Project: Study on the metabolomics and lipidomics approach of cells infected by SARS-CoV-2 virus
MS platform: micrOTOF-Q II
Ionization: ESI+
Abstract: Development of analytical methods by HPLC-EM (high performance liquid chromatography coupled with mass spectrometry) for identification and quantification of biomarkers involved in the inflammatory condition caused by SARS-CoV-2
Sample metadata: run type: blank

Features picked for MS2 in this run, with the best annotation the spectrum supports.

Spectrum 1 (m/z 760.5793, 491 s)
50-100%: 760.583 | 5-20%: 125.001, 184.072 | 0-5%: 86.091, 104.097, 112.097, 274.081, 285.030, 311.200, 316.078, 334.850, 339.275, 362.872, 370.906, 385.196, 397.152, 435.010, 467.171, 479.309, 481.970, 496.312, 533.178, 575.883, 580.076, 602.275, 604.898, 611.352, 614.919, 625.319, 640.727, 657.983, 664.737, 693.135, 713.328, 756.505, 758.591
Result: Level 3: PC 34:1 | C42H82NO8P | [M+H]+. Only the total of carbons and double bonds is known.

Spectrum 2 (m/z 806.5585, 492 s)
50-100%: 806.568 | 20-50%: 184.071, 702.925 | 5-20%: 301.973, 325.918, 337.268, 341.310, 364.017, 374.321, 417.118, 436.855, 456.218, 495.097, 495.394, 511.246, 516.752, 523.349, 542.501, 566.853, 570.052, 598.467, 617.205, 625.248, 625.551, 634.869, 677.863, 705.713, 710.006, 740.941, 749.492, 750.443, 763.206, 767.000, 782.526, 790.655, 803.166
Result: Level 3: PC 38:6 | C46H80NO8P | [M+H]+.

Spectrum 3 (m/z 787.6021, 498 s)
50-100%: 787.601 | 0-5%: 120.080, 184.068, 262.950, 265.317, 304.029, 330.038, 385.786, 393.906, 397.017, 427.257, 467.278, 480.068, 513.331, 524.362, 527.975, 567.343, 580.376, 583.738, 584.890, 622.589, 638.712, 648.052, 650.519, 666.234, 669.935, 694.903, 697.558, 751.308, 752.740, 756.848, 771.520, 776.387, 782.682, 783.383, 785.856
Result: Unknown.

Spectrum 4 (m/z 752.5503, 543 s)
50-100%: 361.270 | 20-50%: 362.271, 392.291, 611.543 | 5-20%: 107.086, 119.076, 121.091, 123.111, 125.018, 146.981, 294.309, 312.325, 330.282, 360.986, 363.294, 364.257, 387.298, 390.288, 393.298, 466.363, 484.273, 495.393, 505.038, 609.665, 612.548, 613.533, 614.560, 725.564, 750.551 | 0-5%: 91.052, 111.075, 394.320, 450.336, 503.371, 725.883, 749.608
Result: Composition C43H79NO7P+; not identified further. Class: Glycerophospholipids. Estimated probability 0.95.

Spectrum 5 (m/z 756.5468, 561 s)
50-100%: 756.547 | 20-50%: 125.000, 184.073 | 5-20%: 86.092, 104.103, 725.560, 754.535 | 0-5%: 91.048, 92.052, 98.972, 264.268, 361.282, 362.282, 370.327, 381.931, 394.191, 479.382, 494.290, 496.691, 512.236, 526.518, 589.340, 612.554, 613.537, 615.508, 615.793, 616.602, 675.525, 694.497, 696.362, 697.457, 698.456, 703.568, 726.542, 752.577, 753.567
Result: [M+H]+ of PC 34:3, C42H78NO8P (rule-based lipid annotation). Sum composition; the individual chains are not resolved.

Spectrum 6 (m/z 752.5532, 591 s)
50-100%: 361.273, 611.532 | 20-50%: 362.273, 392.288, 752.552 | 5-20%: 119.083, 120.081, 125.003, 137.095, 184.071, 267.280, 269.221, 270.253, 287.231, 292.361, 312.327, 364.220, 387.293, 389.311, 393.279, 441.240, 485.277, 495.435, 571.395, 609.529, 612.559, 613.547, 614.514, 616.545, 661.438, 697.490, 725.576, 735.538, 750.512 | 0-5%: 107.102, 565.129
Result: Composition C43H79NO7P+; not identified further. Estimated probability 0.95.

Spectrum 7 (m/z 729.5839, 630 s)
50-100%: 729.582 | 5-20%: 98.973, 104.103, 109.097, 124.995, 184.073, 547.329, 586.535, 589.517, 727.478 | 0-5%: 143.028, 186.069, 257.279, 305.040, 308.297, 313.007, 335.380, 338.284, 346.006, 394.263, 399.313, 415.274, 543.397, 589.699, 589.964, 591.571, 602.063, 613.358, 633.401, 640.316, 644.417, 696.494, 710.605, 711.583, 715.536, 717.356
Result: Fragments are those of a sphingomyelin. Mass fits SM 36:2;O2, C41H81N2O6P, as [M+H]+.

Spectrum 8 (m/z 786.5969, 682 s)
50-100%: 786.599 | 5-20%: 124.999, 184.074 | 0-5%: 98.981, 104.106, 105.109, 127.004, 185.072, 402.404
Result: Composition C44H85NO8P+; not identified further. Estimated probability 1.00.

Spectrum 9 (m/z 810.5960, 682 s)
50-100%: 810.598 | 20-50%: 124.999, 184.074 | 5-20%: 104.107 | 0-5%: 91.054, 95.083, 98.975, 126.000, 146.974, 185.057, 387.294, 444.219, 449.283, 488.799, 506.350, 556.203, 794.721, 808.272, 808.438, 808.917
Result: [M+H]+ of PC 38:4, C46H84NO8P. Estimated probability 0.95.

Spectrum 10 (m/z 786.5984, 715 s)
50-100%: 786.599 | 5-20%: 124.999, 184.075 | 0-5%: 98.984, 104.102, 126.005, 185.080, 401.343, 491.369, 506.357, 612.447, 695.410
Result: Composition C44H85NO8P+; not identified further. Estimated probability 1.00.
